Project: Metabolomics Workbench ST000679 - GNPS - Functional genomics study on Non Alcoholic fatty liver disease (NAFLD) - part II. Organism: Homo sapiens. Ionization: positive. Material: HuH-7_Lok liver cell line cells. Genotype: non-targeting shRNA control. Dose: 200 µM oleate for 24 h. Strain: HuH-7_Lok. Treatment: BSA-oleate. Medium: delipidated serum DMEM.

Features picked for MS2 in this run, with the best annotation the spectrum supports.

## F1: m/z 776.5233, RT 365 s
776.528|100 (precursor)
635.504|76 (C42H67O4+)
604.541|6
591.538|16
184.073|2
Annotation: phosphatidylethanolamine; PE 39:7; C44H74NO8P; [M+H]+.

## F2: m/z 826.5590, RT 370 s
826.565|100 (precursor)
783.579|3
641.552|27 (C42H73O4+)
627.538|58
341.302|4
339.302|1
184.073|4
Annotation: [M+H]+ of PS 39:4, C45H80NO10P (rule-based lipid annotation).

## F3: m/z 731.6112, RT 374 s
731.608|100 (precursor)
713.578|1
590.515|1
184.073|36 (C5H15NO4P+)
Annotation: The ion is C41H84N2O6P+. Class: Sphingolipids. Confidence 0.99.

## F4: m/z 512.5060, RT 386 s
512.503|100 (precursor)
494.494|89 (C32H64NO2+)
476.481|5 (C32H62NO+)
284.296|3
274.272|2
256.263|17 (C16H34NO+)
238.255|5
Annotation: [M+H]+ of Cer 32:0;O2, C32H65NO3. Confidence 0.97.

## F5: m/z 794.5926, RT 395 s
777.567|9 (C42H82O10P+)
761.589|4
653.542|50
652.538|8
651.536|4
625.508|2
605.550|100 (C39H73O4+)
184.070|5
Annotation: Lipid: PG 36:1 (C42H81O10P, [M+NH4]+).

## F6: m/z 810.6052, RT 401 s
810.600|100 (precursor)
808.017|3
528.346|1
522.356|1 (C26H53NO7P+)
184.962|1
184.072|20 (C5H15NO4P+)
125.000|2 (C2H6O4P+)
86.097|1
Annotation: Fragments are those of a phosphatidylcholine. Mass fits PC 38:4, C46H84NO8P, as [M+H]+.

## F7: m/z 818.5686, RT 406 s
818.570|100 (precursor)
760.585|30
677.551|76 (C45H73O4+)
633.582|4 (C41H77O4+)
339.290|2
184.072|5
Annotation: The ion is C47H81NO8P+. Class: Glycerophospholipids. Confidence 0.96.

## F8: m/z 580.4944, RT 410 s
580.499|59 (precursor)
563.465|8 (C35H63O5+)
545.459|53 (C35H61O4+)
339.291|14 (C21H39O3+)
337.274|2
311.260|100 (C22H33N+•)
309.243|25 (C19H33O3+)
283.229|3
281.212|2
237.221|2
217.197|3
135.117|2
Annotation: Level 4: C35H66NO5+.

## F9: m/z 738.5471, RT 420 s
738.546|100 (precursor)
720.560|1
615.541|1
597.528|10
484.277|2
452.331|1
452.313|1
392.282|1
390.273|1
389.313|1
378.277|13 (C19H41NO4P+)
376.259|2 (C19H39NO4P+)
375.291|4 (C24H39O3+)
364.264|3 (C25H34NO+)
363.292|2 (C26H37N+•)
361.274|20 (C23H37O3+)
349.284|1
280.302|1
269.231|1
203.185|1
129.051|1
Annotation: Likely formula C42H76NO7P ([M+H]+, ion C42H77NO7P+). Confidence 0.96.

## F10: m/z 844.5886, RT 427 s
844.595|100
786.674|3
786.605|26
784.614|2
784.579|3
703.571|28
659.594|65 (C43H79O4+)
184.072|4
Annotation: Level 4: C49H83NO8P+.

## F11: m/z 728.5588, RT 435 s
728.562|100 (precursor)
710.554|2
693.568|1
587.540|12 (C39H71O3+)
565.519|8 (C36H69O4+)
551.506|3
462.302|2
455.339|5
441.320|2
427.307|1
418.309|1
392.295|2
390.279|12
365.303|7 (C23H41O3+)
364.262|3
339.289|25 (C21H39O3+)
337.275|4 (C21H37O3+)
311.259|1 (C19H35O3+)
292.296|1
265.253|1
185.082|1
Annotation: Likely formula C41H78NO7P ([M+H]+, ion C41H79NO7P+). Class: Glycerophospholipids. Confidence 0.95.

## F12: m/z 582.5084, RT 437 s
582.511|33 (precursor)
565.485|3
547.474|35 (C35H63O4+)
313.275|100 (C19H37O3+)
311.257|4
309.243|17 (C19H33O3+)
Annotation: Lipid: DG 16:0_16:2 (C35H64O5, [M+NH4]+).

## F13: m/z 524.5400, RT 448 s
524.542|100 (precursor)
506.532|35 (C34H68NO+)
286.312|5 (C18H40NO+)
268.301|41 (C18H38N+)
256.264|11 (C16H34NO+)
Annotation: Likely formula C34H69NO2 ([M+H]+, ion C34H70NO2+). Confidence 0.99.
Chance of each structure for C34H69NO2 [M+H]+: 30% N-[(2S,3R)-3-hydroxyoctadecan-2-yl]hexadecanamide, CCCCCCCCCCCCCCCC(=O)NC(C)C(O)CCCCCCCCCCCCCCC | 70% other

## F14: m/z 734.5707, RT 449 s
734.571|100 (precursor)
593.552|67 (C38H73O4+)
184.073|14 (C5H15NO4P+)
Annotation: The ion is C40H81NO8P+. Class: Glycerophospholipids. Confidence 1.00.

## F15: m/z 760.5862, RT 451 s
760.586|85 (precursor)
619.566|100 (C40H75O4+)
184.073|14 (C5H15NO4P+)
Annotation: The ion is C42H83NO8P+. Class: Glycerophospholipids. Confidence 1.00.

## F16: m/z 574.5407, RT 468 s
574.542|84 (precursor)
557.511|19 (C34H69O5+)
557.424|3
557.400|3
539.506|5 (C34H67O4+)
417.361|9
311.295|100 (C20H39O2+)
296.184|4
279.160|49
205.085|12
149.023|22
Annotation: Likely formula C34H68O5 ([M+NH4]+, ion C34H72NO5+). Class: Fatty Acyls. Confidence 0.98.
Chance of each structure for C34H68O5 [M+NH4]+: 46% 2-[2-(2-decoxyethoxy)ethoxy]ethyl octadecanoate, CCCCCCCCCCCCCCCCCC(=O)OCCOCCOCCOCCCCCCCCCC | 6% hexadecyl 4-[2-(2-decoxyethoxy)ethoxy]butanoate, CCCCCCCCCCCCCCCCOC(=O)CCCOCCOCCOCCCCCCCCCC | 5% 2-hexyldecyl 4-[2-(2-decoxyethoxy)ethoxy]butanoate, CCCCCCCCCCOCCOCCOCCCC(=O)OCC(CCCCCC)CCCCCCCC | 43% other

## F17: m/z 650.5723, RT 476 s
650.574|62 (precursor)
633.546|28 (C40H73O5+)
632.606|3
615.536|100 (C40H71O4+)
391.322|2
365.306|12 (C23H41O3+)
353.305|5 (C22H41O3+)
351.290|41 (C22H39O3+)
339.290|58 (C21H39O3+)
337.276|4
327.291|3
325.274|12 (C20H37O3+)
299.259|3
277.252|3
Annotation: [M+NH4]+ of DG 18:1_19:2, C40H72O5 (rule-based lipid annotation).

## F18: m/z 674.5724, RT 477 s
674.577|100 (precursor)
657.548|21 (C42H73O5+)
656.635|2
639.537|22 (C42H71O4+)
387.290|2
375.290|11 (C24H39O3+)
353.305|3
351.289|3
339.290|85 (C21H39O3+)
327.290|10 (C20H39O3+)
325.277|4
301.254|8 (C21H33O+)
283.244|4
Annotation: Level 3: DG 18:1_21:4 | C42H72O5 | [M+NH4]+. Double-bond positions are not determined.

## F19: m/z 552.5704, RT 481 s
552.571|100 (precursor)
535.538|1
534.560|32 (C36H72NO+)
312.323|2
286.311|5 (C18H40NO+)
284.296|8 (C18H38NO+)
268.300|25 (C18H38N+)
264.272|2
258.276|1
240.270|5 (C16H34N+)
Annotation: Likely formula C36H73NO2 ([M+H]+, ion C36H74NO2+). Confidence 0.98.
Chance of each structure for C36H73NO2 [M+H]+: 30% N-[(2S,3R)-3-hydroxyoctadecan-2-yl]octadecanamide, CCCCCCCCCCCCCCCCCC(=O)NC(C)C(O)CCCCCCCCCCCCCCC | 4% N-(12-hydroxyoctadecyl)octadecanamide, CCCCCCCCCCCCCCCCCC(=O)NCCCCCCCCCCCC(O)CCCCCC | 66% other

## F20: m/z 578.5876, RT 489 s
578.588|100 (precursor)
576.690|1
561.487|1
560.579|23 (C38H74NO+)
312.353|2
312.329|8
301.149|1
294.324|1
284.296|5 (C18H38NO+)
282.282|1
268.305|2
266.285|23 (C18H36N+)
265.251|1 (C18H33O+)
210.153|2
95.089|1
Annotation: The ion is C38H76NO2+. Confidence 1.00.
Chance of each structure for C38H75NO2 [M+H]+: 30% N-[(E,2S,3R)-3-hydroxyoctadec-4-en-2-yl]icosanamide, CCCCCCCCCCCCCC=CC(O)C(C)NC(=O)CCCCCCCCCCCCCCCCCCC | 5% N-[(E,2R)-1-hydroxyoctadec-4-en-2-yl]icosanamide, CCCCCCCCCCCCCC=CCC(CO)NC(=O)CCCCCCCCCCCCCCCCCCC | 65% other

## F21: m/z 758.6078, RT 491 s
758.597|100
740.579|1
617.585|7 (C41H77O3+)
462.300|2 (C23H45NO6P+)
448.359|3
420.324|12 (C22H47NO4P+)
339.289|22 (C21H39O3+)
335.333|1
322.342|1
311.257|4 (C19H35O3+)
265.256|1
184.073|8 (C5H15NO4P+)
Annotation: The ion is C43H85NO7P+. Class: Glycerophospholipids. Confidence 0.99.

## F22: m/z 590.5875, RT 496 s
590.589|100 (precursor)
573.410|2
572.577|9 (C39H74NO+)
560.572|3
354.373|1
340.358|1
291.236|1
268.264|3 (C17H34NO+)
264.266|1
254.247|4 (C16H32NO+)
250.253|18 (C17H32N+)
238.255|2
236.238|27 (C16H30N+)
224.234|2
222.224|1
133.087|1
Annotation: The ion is C39H76NO2+. Class: Sphingolipids. Confidence 0.99.
